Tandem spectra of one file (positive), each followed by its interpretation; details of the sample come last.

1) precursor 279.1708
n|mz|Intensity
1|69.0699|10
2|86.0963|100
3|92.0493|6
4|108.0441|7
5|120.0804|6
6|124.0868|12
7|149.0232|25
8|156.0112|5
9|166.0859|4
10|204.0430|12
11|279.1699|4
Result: Likely formula C15H22N2O3 ([M+H]+, ion C15H23N2O3+). Likely class: Carboxylic acids and derivatives. Confidence 0.96. tR 4.0 min.
Peak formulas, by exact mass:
  69.0699 C5H9+
  86.0963 C5H12N+
  92.0493 C6H6N+
  108.0441 C6H6NO+
  120.0804 C8H10N+
  149.0232 C8H5O3+
  279.1699 C15H23N2O3+ (precursor)
Ranked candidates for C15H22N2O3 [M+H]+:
  H-Ile-Phe, CCC(C)C(N)C(=O)NC(Cc1ccccc1)C(=O)O, p=0.17
  H-Leu-Phe-OH, CC(C)CC(N)C(=O)NC(Cc1ccccc1)C(=O)O, p=0.06
  something else, p=0.77

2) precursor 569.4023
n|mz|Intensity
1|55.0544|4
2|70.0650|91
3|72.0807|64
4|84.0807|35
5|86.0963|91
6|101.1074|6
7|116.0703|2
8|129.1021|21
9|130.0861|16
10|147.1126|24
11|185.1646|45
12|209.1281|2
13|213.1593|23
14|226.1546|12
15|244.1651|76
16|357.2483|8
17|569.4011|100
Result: Likely formula C28H52N6O6 ([M+H]+, ion C28H53N6O6+). Likely class: Polypeptides. Confidence 0.99. tR 3.7 min.
Peak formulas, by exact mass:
  55.0544 C4H7+
  70.0650 C4H8N+
  72.0807 C4H10N+
  84.0807 C5H10N+
  86.0963 C5H12N+
  101.1074 C5H13N2+
  129.1021 C6H13N2O+
  130.0861 C6H12NO2+
  147.1126 C6H15N2O2+
  185.1646 C10H21N2O+
  213.1593 C11H21N2O2+
  226.1546 C11H20N3O2+
  244.1651 C11H22N3O3+
  357.2483 C17H33N4O4+
  569.4011 C28H53N6O6+ (precursor)

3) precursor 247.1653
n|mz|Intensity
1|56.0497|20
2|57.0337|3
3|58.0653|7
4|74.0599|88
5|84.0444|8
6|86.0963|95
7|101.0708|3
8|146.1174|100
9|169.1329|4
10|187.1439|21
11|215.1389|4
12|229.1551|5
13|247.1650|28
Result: Level 3: related to the [M+H]+ ion of Thr-Ile, CCC(C)C(NC(=O)C(N)C(C)O)C(=O)O, with +CH2 (+14.0157 Da). Ion C11H23N2O4+, neutral C11H22N2O4. Probably one more CH2 (methylated form or homolog); the site is not known. The scaffold is a hypothesis. tR 3.8 min.
Peak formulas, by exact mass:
  56.0497 C3H6N+
  57.0337 C3H5O+
  58.0653 C3H8N+
  74.0599 C3H8NO+
  84.0444 C4H6NO+
  86.0963 C5H12N+
  101.0708 C4H9N2O+
  146.1174 C7H16NO2+
  169.1329 C9H17N2O+ (C2H6O3 lost)
  187.1439 C9H19N2O2+ (C2H4O2 lost)
  215.1389 C10H19N2O3+ (CH4O lost)
  229.1551 C11H21N2O3+ (H2O lost)
  247.1650 C11H23N2O4+ (precursor)

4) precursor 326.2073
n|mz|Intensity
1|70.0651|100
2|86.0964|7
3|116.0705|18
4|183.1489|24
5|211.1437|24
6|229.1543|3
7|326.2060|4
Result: Likely formula C16H27N3O4 ([M+H]+, ion C16H28N3O4+). Confidence 0.97. tR 3.7 min.
Peak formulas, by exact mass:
  70.0651 C4H8N+
  86.0964 C5H12N+
  116.0705 C5H10NO2+
  183.1489 C10H19N2O+
  211.1437 C11H19N2O2+
  326.2060 C16H28N3O4+ (precursor)
Ranked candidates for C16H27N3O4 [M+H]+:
  Pro-Ile-Pro, CCC(C)C(NC(=O)C1CCCN1)C(=O)N1CCCC1C(=O)O, p=0.15
  Ile-Pro-Pro, CCC(C)C(N)C(=O)N1CCCC1C(=O)N1CCCC1C(=O)O, p=0.08
  Pro-Leu-Pro, CC(C)CC(NC(=O)C1CCCN1)C(=O)N1CCCC1C(=O)O, p=0.07
  something else, p=0.70

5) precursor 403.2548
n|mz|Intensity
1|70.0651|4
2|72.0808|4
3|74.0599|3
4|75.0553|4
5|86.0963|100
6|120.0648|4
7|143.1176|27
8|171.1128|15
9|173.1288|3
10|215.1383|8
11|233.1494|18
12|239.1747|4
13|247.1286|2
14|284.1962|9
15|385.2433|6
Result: Likely formula C18H34N4O6 ([M+H]+, ion C18H35N4O6+). Likely class: Polypeptides. Confidence 0.99. tR 3.9 min.
Peak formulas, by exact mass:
  72.0808 C4H10N+
  86.0963 C5H12N+
  143.1176 C7H15N2O+
  171.1128 C8H15N2O2+
  215.1383 C10H19N2O3+
  233.1494 C10H21N2O4+
  239.1747 C13H23N2O2+
  284.1962 C14H26N3O3+
  385.2433 C18H33N4O5+ (H2O lost)

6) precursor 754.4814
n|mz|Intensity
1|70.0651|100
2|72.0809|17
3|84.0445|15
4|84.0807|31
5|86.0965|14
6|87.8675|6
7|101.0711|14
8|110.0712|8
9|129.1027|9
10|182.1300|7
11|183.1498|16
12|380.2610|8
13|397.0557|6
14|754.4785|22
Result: Composition C35H64N9O9+; not identified further. Likely class: Polypeptides. Confidence 0.93. tR 3.7 min.
Peak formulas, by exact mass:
  70.0651 C4H8N+
  72.0809 C4H10N+
  84.0445 C4H6NO+
  84.0807 C5H10N+
  86.0965 C5H12N+
  101.0711 C4H9N2O+
  110.0712 C5H8N3+
  129.1027 C6H13N2O+
  183.1498 C10H19N2O+
  380.2610 C14H34N7O5+
  754.4785 C35H64N9O9+ (precursor)

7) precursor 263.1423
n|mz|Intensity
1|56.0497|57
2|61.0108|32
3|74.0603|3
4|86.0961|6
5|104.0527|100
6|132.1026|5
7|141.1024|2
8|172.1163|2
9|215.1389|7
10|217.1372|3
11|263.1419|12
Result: Likely formula C11H22N2O3S ([M+H]+, ion C11H23N2O3S+). Likely class: Carboxylic acids and derivatives. Confidence 1.00. tR 3.6 min.
Peak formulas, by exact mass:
  56.0497 C3H6N+
  61.0108 C2H5S+
  86.0961 C5H12N+
  104.0527 C4H10NS+
  132.1026 C6H14NO2+
  215.1389 C10H19N2O3+ (CH4S lost)
  263.1419 C11H23N2O3S+ (precursor)
Ranked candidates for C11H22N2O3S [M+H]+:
  methionylisoleucine, CCC(C)C(NC(=O)C(N)CCSC)C(=O)O, p=0.42
  Met-Leu, CSCCC(N)C(=O)NC(CC(C)C)C(=O)O, p=0.17
  something else, p=0.41

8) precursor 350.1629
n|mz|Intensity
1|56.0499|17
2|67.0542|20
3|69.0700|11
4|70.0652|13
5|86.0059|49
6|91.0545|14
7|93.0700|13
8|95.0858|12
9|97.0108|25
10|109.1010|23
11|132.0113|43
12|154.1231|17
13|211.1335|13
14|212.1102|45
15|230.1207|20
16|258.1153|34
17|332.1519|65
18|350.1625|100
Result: Likely formula C15H27NO6S ([M+H]+, ion C15H28NO6S+). Confidence 0.89. tR 4.0 min.
Peak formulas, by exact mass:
  56.0499 C3H6N+
  67.0542 C5H7+
  69.0700 C5H9+
  70.0652 C4H8N+
  86.0059 C3H4NS+
  91.0545 C7H7+
  93.0700 C7H9+
  95.0858 C7H11+
  97.0108 C5H5S+
  109.1010 C8H13+
  132.0113 C4H6NO2S+
  154.1231 C9H16NO+
  211.1335 C12H19O3+
  212.1102 C11H18NOS+
  230.1207 C11H20NO2S+
  258.1153 C12H20NO3S+ (C3H8O3 lost)
  332.1519 C15H26NO5S+ (H2O lost)
  350.1625 C15H28NO6S+ (precursor)
Ranked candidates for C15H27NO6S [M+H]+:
  O=C(CCCCCCCC1NC(C(=O)O)CS1)OCC(O)CO (in silico), p=0.21
  something else, p=0.79

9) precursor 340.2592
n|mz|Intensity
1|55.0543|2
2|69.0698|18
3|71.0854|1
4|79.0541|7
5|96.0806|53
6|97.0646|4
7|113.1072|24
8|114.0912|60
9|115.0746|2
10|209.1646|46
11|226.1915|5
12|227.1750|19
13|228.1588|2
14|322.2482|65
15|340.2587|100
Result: Composition C18H34N3O3+; not identified further. Likely class: Lactams. Confidence 0.99. tR 3.9 min.
Peak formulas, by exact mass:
  69.0698 C5H9+
  79.0541 C6H7+
  96.0806 C6H10N+
  97.0646 C6H9O+
  113.1072 C6H13N2+
  114.0912 C6H12NO+
  209.1646 C12H21N2O+
  226.1915 C12H24N3O+
  227.1750 C12H23N2O2+
  322.2482 C18H32N3O2+ (H2O lost)
  340.2587 C18H34N3O3+ (precursor)

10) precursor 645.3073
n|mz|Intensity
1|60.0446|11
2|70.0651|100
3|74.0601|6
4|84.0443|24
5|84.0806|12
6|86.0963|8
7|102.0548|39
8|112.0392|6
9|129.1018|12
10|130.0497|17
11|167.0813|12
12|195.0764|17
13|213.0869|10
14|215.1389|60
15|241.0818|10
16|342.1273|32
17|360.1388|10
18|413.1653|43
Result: Likely formula C27H44N6O12 ([M+H]+, ion C27H45N6O12+). Likely class: Polypeptides. Confidence 0.90. tR 3.8 min.
Peak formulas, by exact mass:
  60.0446 C2H6NO+
  70.0651 C4H8N+
  74.0601 C3H8NO+
  84.0443 C4H6NO+
  84.0806 C5H10N+
  86.0963 C5H12N+
  102.0548 C4H8NO2+
  112.0392 C5H6NO2+
  129.1018 C6H13N2O+
  130.0497 C5H8NO3+
  167.0813 C8H11N2O2+
  195.0764 C9H11N2O3+
  213.0869 C9H13N2O4+
  215.1389 C10H19N2O3+
  241.0818 C10H13N2O5+
  360.1388 C14H22N3O8+

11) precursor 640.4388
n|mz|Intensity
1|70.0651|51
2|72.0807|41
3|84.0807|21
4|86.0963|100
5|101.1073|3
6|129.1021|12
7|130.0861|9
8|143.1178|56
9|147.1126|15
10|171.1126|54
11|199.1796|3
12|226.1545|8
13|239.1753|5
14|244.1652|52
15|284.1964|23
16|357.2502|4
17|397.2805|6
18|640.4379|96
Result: Likely formula C31H57N7O7 ([M+H]+, ion C31H58N7O7+). Confidence 1.00. tR 3.9 min.
Peak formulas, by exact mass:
  70.0651 C4H8N+
  72.0807 C4H10N+
  84.0807 C5H10N+
  86.0963 C5H12N+
  129.1021 C6H13N2O+
  130.0861 C6H12NO2+
  143.1178 C7H15N2O+
  147.1126 C6H15N2O2+
  171.1126 C8H15N2O2+
  226.1545 C11H20N3O2+
  239.1753 C13H23N2O2+
  244.1652 C11H22N3O3+
  284.1964 C14H26N3O3+
  357.2502 C17H33N4O4+
  397.2805 C20H37N4O4+
  640.4379 C31H58N7O7+ (precursor)

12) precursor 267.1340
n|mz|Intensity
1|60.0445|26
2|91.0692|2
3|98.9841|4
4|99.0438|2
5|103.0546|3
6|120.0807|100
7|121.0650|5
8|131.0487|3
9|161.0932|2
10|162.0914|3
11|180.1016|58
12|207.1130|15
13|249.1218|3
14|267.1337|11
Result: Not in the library, but it fragments like 3-hydroxypentanoyl phenylalanine (CCC(O)CC(=O)NC(Cc1ccccc1)C(=O)O) offset by +0.9952 = +N -CH. That gives C13H18N2O4 ([M+H]+). The link is tentative. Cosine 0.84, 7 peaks. tR 3.8 min.
Peak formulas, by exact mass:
  60.0445 C2H6NO+
  103.0546 C8H7+
  120.0807 C8H10N+
  121.0650 C8H9O+
  131.0487 C9H7O+
  180.1016 C10H14NO2+ (C3H5NO2 lost)
  207.1130 C11H15N2O2+ (C2H4O2 lost)
  267.1337 C13H19N2O4+ (precursor)

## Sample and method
Organism: Mus musculus
MS platform: Q Exactive
Sample metadata: extract: 70% methanol; material: ileum
Dataset: BAAT knockout mouse metabolome
